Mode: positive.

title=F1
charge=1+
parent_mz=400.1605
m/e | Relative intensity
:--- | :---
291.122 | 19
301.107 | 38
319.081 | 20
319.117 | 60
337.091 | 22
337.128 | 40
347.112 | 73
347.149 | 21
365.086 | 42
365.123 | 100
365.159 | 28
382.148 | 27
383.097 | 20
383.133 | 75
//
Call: Unknown. RT 200 s.

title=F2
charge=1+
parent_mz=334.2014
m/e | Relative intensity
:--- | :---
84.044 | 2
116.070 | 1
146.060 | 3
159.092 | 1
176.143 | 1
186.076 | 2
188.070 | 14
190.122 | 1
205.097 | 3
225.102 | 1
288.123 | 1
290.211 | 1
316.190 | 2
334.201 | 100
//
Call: Best ion formula, uncertain: C19H28NO4+. RT 201 s.
Assigned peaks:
- 84.044 = C4H6NO+
- 116.070 = C5H10NO2+
- 146.060 = C9H8NO+
- 176.143 = C12H18N+
- 186.076 = C8H12NO4+
- 188.070 = C11H10NO2+
- 190.122 = C12H16NO+
- 290.211 = C18H28NO2+ (CO2 lost)
- 316.190 = C19H26NO3+ (H2O lost)
- 334.201 = C19H28NO4+ (precursor)

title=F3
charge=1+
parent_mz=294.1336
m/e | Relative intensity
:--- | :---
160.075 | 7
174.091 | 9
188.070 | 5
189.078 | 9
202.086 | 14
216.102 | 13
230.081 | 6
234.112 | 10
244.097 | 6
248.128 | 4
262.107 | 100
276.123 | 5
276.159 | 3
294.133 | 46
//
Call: Ion formula C15H20NO5+; adduct and structure open. RT 202 s.
Assigned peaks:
- 160.075 = C10H10NO+
- 174.091 = C11H12NO+
- 188.070 = C11H10NO2+
- 202.086 = C12H12NO2+ (C3H8O3 lost)
- 216.102 = C13H14NO2+ (C2H6O3 lost)
- 230.081 = C13H12NO3+ (C2H8O2 lost)
- 234.112 = C13H16NO3+ (C2H4O2 lost)
- 244.097 = C14H14NO3+ (CH6O2 lost)
- 262.107 = C14H16NO4+ (CH4O lost)
- 276.123 = C15H18NO4+ (H2O lost)
- 294.133 = C15H20NO5+ (precursor)

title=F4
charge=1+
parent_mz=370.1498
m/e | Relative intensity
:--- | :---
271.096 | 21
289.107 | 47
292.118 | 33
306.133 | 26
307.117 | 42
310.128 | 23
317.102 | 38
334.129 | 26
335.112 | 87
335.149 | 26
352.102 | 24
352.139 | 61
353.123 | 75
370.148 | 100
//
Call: Ion formula C17H24NO8+; adduct and structure open. RT 203 s.
Assigned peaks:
- 271.096 = C16H15O4+ (CH9NO4 lost)
- 289.107 = C16H17O5+ (CH7NO3 lost)
- 292.118 = C15H18NO5+ (C2H6O3 lost)
- 306.133 = C16H20NO5+ (CH2O2 + H2O lost)
- 307.117 = C16H19O6+ (CH5NO2 lost)
- 310.128 = C15H20NO6+ (C2H4O2 lost)
- 317.102 = C17H17O6+ (2 H2O + NH3 lost)
- 334.129 = C17H20NO6+ (2 H2O lost)
- 335.112 = C17H19O7+ (H2O + NH3 lost)
- 352.139 = C17H22NO7+ (H2O lost)
- 353.123 = C17H21O8+ (NH3 lost)
- 370.148 = C17H24NO8+ (precursor)

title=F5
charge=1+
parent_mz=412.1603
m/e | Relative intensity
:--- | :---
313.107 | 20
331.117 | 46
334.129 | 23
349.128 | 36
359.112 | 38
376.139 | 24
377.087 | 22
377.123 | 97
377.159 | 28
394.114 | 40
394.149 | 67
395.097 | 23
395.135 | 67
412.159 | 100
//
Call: Ion formula C19H26NO9+; adduct and structure open. RT 203 s.
Assigned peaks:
- 313.107 = C18H17O5+ (CH9NO4 lost)
- 331.117 = C18H19O6+ (CH7NO3 lost)
- 349.128 = C18H21O7+ (CH5NO2 lost)
- 359.112 = C19H19O7+ (2 H2O + NH3 lost)
- 376.139 = C19H22NO7+ (2 H2O lost)
- 377.123 = C19H21O8+ (H2O + NH3 lost)
- 394.149 = C19H24NO8+ (H2O lost)
- 412.159 = C19H26NO9+ (precursor)

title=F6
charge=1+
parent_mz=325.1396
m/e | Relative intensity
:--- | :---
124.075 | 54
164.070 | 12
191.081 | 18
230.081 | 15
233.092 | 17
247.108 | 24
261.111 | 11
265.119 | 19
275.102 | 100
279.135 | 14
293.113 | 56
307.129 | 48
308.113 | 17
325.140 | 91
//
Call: Ion formula C15H21N2O6+; adduct and structure open. RT 204 s.
Assigned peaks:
- 124.075 = C7H10NO+
- 164.070 = C9H10NO2+
- 191.081 = C10H11N2O2+
- 230.081 = C13H12NO3+ (C2H9NO3 lost)
- 233.092 = C12H13N2O3+ (C3H8O3 lost)
- 247.108 = C13H15N2O3+ (C2H6O3 lost)
- 275.102 = C14H15N2O4+ (CH6O2 lost)
- 293.113 = C14H17N2O5+ (CH4O lost)
- 307.129 = C15H19N2O5+ (H2O lost)
- 308.113 = C15H18NO6+ (NH3 lost)
- 325.140 = C15H21N2O6+ (precursor)

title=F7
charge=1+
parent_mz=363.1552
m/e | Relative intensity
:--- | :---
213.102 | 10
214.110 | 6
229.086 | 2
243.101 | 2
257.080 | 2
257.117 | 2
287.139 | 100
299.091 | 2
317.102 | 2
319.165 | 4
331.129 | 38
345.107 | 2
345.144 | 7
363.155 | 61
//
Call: C18H23N2O6+; most likely C18H22N2O6 as [M+H]+. No structure assigned. RT 204 s.
Assigned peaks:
- 213.102 = C13H13N2O+
- 287.139 = C16H19N2O3+ (C2H4O3 lost)
- 319.165 = C17H23N2O4+ (CO2 lost)
- 331.129 = C17H19N2O5+ (CH4O lost)
- 345.144 = C18H21N2O5+ (H2O lost)
- 363.155 = C18H23N2O6+ (precursor)

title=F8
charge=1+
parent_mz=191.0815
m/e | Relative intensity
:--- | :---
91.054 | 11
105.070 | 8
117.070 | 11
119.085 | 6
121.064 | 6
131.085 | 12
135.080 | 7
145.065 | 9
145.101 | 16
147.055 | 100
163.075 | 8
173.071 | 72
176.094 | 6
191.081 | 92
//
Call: Ion formula C10H11N2O2+; adduct and structure open. RT 206 s.
Assigned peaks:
- 91.054 = C7H7+
- 105.070 = C8H9+ (C2H2N2O2 lost)
- 117.070 = C9H9+ (CH2N2O2 lost)
- 119.085 = C9H11+ (CN2O2 lost)
- 121.064 = C8H9O+ (C2H2N2O lost)
- 135.080 = C9H11O+ (CN2O lost)
- 147.055 = C8H7N2O+ (C2H4O lost)
- 173.071 = C10H9N2O+ (H2O lost)
- 191.081 = C10H11N2O2+ (precursor)

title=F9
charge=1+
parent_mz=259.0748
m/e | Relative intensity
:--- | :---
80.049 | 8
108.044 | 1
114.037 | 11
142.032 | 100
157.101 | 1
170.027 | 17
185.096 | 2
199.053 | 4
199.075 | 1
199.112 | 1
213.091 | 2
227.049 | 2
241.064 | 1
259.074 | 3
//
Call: C10H15N2O4S+; most likely C10H14N2O4S as [M+H]+. No structure assigned. Likely class: Carboxylic acids and derivatives. RT 207 s.
Assigned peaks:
- 80.049 = C5H6N+
- 114.037 = C5H8NS+
- 142.032 = C6H8NOS+
- 170.027 = C7H8NO2S+ (C3H7NO2 lost)
- 199.053 = C8H11N2O2S+ (C2H4O2 lost)
- 259.074 = C10H15N2O4S+ (precursor)

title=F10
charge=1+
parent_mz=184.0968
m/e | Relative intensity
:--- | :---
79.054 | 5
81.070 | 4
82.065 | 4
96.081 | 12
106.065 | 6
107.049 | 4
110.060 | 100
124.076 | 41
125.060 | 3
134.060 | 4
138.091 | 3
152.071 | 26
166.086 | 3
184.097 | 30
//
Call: Ion formula C9H14NO3+; adduct and structure open. RT 207 s.
Assigned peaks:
- 79.054 = C6H7+
- 96.081 = C6H10N+ (C3H4O3 lost)
- 106.065 = C7H8N+ (C2H6O3 lost)
- 110.060 = C6H8NO+ (C3H6O2 lost)
- 124.076 = C7H10NO+ (C2H4O2 lost)
- 152.071 = C8H10NO2+ (CH4O lost)
- 184.097 = C9H14NO3+ (precursor)

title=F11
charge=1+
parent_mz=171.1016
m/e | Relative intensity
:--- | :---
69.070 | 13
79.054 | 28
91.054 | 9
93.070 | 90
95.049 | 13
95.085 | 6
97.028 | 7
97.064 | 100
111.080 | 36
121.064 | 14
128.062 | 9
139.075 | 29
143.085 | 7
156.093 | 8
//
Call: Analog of Methyl jasmonate (CCC=CCC1C(=O)CCC1CC(=O)OC); mass difference -54.0470, -C4H6. So [M+H]+ of C9H14O3. The scaffold is a hypothesis. RT 208 s.
Assigned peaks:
- 69.070 = C5H9+
- 79.054 = C6H7+ (C3H8O3 lost)
- 91.054 = C7H7+ (C2H8O3 lost)
- 93.070 = C7H9+ (C2H6O3 lost)
- 95.049 = C6H7O+ (C3H8O2 lost)
- 95.085 = C7H11+ (C2H4O3 lost)
- 97.028 = C5H5O2+ (C4H10O lost)
- 97.064 = C6H9O+ (C3H6O2 lost)
- 111.080 = C7H11O+ (C2H4O2 lost)
- 121.064 = C8H9O+ (CH6O2 lost)
- 139.075 = C8H11O2+ (CH4O lost)

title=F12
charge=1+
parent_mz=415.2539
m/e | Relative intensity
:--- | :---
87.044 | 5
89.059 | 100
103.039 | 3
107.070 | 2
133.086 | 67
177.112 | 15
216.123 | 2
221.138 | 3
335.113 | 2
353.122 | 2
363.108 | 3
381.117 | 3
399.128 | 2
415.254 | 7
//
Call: Tentative: Nonaethylene glycol (C18H38O10, [M+H]+), OCCOCCOCCOCCOCCOCCOCCOCCOCCO, or a close isomer. Belongs to Organic oxygen compounds > Organooxygen compounds. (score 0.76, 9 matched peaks). RT 208 s.
Assigned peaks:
- 87.044 = C4H7O2+
- 89.059 = C4H9O2+
- 107.070 = C4H11O3+
- 133.086 = C6H13O3+
- 177.112 = C8H17O4+
- 221.138 = C10H21O5+
- 415.254 = C18H39O10+ (precursor)

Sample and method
Instrument: Orbitrap Fusion Lumos
Preparation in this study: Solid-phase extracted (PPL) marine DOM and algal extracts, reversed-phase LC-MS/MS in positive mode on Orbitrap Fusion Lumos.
Sample metadata: material: algal extract mixed with marine dissolved organic matter; method: positive mode, MS2, Orbitrap Fusion Lumos
Project: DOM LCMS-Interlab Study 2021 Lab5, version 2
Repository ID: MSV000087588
